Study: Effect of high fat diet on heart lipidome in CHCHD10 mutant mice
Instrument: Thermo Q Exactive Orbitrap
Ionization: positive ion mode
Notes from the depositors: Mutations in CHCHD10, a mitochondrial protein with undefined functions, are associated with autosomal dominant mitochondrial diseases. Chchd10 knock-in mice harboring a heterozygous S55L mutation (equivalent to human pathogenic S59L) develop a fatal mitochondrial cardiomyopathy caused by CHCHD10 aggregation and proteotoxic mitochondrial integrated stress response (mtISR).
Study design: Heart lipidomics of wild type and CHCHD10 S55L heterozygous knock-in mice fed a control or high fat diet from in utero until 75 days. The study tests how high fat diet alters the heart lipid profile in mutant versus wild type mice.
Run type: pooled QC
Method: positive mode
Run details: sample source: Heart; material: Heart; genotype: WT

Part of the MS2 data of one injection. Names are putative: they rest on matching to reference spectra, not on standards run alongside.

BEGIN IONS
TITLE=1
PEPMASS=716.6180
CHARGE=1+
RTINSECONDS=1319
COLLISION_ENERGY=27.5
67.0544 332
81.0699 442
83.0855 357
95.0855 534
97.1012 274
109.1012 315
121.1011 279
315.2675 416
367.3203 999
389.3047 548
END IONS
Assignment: diacylglycerol; DG 20:1_22:4; C45H78O5; [M+NH4]+. Double-bond positions are not determined.

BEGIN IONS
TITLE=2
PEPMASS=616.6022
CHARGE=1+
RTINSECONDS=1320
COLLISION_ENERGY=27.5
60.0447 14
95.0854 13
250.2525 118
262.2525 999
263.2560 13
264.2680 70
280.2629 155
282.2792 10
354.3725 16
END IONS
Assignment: Ion formula C41H78NO2+; adduct and structure open. Likely class: Fatty Acyls.

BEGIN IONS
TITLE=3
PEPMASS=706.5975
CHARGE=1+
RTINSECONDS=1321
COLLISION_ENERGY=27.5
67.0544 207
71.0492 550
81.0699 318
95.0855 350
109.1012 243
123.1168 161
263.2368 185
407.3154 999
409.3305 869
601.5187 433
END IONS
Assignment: Level 3: TG 40:3 | C43H76O6 | [M+NH4]+.

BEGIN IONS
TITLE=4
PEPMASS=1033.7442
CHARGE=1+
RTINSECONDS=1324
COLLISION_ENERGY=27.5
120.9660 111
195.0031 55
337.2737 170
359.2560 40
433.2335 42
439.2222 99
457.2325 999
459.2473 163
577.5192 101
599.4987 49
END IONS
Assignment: No annotation.

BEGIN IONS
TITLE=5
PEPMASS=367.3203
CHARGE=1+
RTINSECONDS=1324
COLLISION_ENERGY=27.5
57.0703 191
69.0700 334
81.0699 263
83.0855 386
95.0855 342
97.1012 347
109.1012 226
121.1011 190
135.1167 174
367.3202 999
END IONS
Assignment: Ion formula C23H43O3+; adduct and structure open. May be an in-source fragment.

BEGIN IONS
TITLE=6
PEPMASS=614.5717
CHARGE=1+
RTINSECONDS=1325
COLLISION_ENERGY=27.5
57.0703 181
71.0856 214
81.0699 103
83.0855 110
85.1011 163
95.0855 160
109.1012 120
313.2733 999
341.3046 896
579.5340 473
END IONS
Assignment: Lipid: DG 16:0_18:0 (C37H72O5, [M+NH4]+).

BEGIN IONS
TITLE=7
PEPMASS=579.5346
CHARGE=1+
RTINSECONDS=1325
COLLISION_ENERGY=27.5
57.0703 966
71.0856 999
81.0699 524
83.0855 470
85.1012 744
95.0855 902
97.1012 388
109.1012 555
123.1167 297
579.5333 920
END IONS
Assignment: Ion formula C37H71O4+; adduct and structure open. May be an in-source fragment of 6.

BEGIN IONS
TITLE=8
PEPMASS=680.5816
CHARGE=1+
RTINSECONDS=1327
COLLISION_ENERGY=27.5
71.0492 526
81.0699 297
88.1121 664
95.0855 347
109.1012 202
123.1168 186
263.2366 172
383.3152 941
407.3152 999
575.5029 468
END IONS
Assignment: Ion formula C41H78NO6+; adduct and structure open.

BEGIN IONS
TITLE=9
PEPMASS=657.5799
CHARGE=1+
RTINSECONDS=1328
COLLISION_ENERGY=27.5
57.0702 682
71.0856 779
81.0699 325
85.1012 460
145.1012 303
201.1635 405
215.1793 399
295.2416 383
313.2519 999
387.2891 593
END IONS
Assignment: Ion formula C43H77O4+; adduct and structure open.

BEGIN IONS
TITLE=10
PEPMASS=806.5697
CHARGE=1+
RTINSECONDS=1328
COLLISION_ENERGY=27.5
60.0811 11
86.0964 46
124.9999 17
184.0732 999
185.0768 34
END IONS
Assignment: [M+H]+ of PC 38:6, C46H80NO8P (rule-based lipid annotation).

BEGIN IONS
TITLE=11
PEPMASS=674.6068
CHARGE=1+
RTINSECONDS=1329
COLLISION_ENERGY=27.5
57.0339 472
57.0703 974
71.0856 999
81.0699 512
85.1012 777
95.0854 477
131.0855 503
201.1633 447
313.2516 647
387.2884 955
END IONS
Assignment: Ion formula probably C43H80NO4+.

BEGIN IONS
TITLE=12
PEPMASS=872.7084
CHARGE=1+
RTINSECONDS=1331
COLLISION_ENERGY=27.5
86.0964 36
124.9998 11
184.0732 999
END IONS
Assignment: Likely formula C50H98NO8P ([M+H]+, ion C50H99NO8P+).

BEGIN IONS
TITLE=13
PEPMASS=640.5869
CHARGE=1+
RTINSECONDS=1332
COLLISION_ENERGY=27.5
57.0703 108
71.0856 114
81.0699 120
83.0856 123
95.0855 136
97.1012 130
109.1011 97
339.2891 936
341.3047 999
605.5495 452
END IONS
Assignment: Head-group and chain ions give diacylglycerol: DG 18:0_18:1, C39H74O5, [M+NH4]+. Double-bond positions are not determined.

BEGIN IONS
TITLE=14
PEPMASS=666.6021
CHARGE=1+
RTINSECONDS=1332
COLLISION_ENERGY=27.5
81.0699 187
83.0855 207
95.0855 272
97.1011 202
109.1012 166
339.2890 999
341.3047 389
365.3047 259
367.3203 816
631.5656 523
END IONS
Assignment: [M+NH4]+ of DG 38:2, C41H76O5 (rule-based lipid annotation).

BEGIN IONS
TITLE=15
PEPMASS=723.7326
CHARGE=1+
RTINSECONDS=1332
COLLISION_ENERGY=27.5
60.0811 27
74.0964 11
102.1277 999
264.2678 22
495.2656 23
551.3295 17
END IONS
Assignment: Level 4: C46H94N2O3 | [M+H]+.

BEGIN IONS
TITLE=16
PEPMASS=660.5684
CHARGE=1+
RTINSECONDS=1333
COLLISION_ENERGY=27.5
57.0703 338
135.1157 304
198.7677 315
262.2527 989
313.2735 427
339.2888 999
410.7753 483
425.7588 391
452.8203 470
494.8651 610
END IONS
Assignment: [M+K]+ of Cer 40:1;O2, C40H79NO3. Another ion of the same compound would help confirm this.

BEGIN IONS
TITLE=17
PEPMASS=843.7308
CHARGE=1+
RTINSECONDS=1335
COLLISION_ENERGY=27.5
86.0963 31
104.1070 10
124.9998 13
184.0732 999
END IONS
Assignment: Ion formula C49H100N2O6P+; adduct and structure open.

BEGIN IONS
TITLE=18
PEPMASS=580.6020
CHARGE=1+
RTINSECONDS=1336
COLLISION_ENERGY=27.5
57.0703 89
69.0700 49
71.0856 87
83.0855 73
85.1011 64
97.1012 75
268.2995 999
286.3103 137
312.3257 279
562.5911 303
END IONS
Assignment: Likely formula C38H77NO2 ([M+H]+, ion C38H78NO2+).
Possible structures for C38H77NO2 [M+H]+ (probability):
N-[(2S,3R)-3-hydroxyoctadecan-2-yl]icosanamide, CCCCCCCCCCCCCCCCCCCC(=O)NC(C)C(O)CCCCCCCCCCCCCCC (28%)
N-(1-hydroxyoctadecan-2-yl)icosanamide, CCCCCCCCCCCCCCCCCCCC(=O)NC(CO)CCCCCCCCCCCCCCCC (7%)
none of these (65%)

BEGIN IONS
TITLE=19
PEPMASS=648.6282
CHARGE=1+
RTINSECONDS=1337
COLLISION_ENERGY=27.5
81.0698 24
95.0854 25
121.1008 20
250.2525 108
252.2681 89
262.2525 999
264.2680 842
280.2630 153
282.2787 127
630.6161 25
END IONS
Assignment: Cer 42:2;O2, C42H81NO3, [M+H]+; ceramide by its class-specific fragments. Sum composition; the individual chains are not resolved.

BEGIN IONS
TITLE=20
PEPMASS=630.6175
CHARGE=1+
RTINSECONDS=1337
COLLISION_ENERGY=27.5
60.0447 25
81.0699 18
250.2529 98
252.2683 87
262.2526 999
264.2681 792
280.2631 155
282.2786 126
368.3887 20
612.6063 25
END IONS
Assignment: [M+H-H2O]+ of Cer 42:2;O2, C42H81NO3 (rule-based lipid annotation). Only the total of carbons and double bonds is known.

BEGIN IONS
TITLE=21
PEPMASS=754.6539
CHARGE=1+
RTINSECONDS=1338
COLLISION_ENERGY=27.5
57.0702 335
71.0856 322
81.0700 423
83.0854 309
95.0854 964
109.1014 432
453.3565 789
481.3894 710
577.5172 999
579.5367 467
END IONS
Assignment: Ion formula C45H88NO7+; adduct and structure open.

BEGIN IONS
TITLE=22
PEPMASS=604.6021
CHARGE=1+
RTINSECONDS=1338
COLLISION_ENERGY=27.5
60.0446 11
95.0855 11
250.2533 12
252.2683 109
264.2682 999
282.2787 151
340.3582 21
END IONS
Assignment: ceramide; Cer 18:1;O2/22:0; C40H79NO3; [M+H-H2O]+.

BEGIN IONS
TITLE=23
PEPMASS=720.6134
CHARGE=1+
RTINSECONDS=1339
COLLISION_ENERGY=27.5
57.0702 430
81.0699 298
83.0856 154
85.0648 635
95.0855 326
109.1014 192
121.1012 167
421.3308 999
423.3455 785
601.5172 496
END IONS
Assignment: Ion formula C44H82NO6+; adduct and structure open.

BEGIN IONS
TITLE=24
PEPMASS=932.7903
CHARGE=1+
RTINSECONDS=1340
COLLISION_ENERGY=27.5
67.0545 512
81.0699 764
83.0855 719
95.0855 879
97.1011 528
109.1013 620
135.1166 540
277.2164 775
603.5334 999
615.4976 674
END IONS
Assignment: Ion formula C57H106NO8+; adduct and structure open.

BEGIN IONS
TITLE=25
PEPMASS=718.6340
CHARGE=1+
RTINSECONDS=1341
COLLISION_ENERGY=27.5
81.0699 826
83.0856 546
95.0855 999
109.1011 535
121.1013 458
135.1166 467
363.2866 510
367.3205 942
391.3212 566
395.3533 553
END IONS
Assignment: [M+NH4]+ of DG 42:4, C45H80O5 (rule-based lipid annotation). Only the total of carbons and double bonds is known.

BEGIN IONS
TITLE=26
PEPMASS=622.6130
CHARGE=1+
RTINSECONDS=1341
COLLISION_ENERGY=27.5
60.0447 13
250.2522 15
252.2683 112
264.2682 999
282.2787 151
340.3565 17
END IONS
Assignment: [M+H]+ of Cer 18:1;O2/22:0, C40H79NO3 (rule-based lipid annotation). Double-bond positions are not determined.

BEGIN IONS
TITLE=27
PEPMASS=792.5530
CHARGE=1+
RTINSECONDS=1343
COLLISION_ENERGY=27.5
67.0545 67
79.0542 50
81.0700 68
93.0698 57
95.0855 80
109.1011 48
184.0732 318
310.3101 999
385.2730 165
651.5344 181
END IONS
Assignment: Ion formula C45H79NO8P+; adduct and structure open. Likely class: Glycerophospholipids.

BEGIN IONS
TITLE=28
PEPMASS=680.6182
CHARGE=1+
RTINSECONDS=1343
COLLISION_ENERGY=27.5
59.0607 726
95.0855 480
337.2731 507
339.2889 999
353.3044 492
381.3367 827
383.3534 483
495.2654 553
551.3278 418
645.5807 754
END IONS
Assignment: Ion formula C42H82NO5+; adduct and structure open. Likely class: Glycerolipids.

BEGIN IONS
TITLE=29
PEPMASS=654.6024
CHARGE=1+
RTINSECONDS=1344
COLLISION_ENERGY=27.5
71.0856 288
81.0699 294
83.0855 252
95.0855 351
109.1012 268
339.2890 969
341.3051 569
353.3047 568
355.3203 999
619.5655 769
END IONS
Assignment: Ion formula C40H80NO5+; adduct and structure open.

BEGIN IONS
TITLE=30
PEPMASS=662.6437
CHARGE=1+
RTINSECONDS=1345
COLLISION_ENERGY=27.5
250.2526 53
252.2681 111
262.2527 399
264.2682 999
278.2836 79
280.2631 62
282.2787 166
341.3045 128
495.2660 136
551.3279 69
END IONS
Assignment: Likely formula C43H83NO3 ([M+H]+, ion C43H84NO3+).

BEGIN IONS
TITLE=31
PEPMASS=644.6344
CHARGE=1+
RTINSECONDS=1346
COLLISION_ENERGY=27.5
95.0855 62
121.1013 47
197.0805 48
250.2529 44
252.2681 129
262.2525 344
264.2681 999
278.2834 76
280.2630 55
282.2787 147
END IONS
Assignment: [M+H-H2O]+ of Cer 43:2;O2, C43H83NO3 (rule-based lipid annotation).

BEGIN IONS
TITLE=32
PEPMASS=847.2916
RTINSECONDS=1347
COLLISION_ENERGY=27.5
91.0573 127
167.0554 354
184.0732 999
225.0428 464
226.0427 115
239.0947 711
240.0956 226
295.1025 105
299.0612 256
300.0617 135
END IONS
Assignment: No confident match or formula.

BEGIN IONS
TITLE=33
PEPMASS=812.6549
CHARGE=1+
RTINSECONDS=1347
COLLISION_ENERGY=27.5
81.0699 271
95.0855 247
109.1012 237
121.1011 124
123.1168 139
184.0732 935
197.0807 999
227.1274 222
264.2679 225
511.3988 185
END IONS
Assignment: Ion formula probably C47H91NO7P+. Another ion of the same compound would help confirm this.

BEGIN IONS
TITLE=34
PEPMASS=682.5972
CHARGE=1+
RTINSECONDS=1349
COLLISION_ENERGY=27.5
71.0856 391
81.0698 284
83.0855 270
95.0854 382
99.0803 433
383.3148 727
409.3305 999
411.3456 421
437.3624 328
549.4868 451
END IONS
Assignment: Ion formula C41H80NO6+; adduct and structure open. Likely class: Glycerolipids.

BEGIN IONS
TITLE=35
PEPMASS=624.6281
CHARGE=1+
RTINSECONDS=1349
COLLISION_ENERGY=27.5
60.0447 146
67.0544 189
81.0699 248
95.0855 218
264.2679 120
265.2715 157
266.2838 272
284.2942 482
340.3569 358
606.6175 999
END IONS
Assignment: C40H81NO3, [M+H]+: Cer 40:0;O2 or an isomer (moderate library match).

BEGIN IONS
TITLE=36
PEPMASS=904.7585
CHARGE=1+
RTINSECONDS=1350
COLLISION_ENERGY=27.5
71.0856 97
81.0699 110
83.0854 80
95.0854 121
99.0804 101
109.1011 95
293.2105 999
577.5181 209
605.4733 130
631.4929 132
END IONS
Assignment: Likely formula C55H98O8 ([M+NH4]+, ion C55H102NO8+).

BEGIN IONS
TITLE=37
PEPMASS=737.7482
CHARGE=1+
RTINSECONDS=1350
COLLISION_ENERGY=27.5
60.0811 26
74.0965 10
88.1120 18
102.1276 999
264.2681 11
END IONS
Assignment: Best formula C47H96N2O3 as [M+H]+; not identified further.

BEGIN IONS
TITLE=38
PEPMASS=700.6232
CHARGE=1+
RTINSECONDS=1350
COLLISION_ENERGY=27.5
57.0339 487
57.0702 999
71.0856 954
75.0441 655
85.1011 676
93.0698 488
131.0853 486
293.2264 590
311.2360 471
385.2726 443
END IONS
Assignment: Ion formula probably C45H82NO4+. Another ion of the same compound would help confirm this.
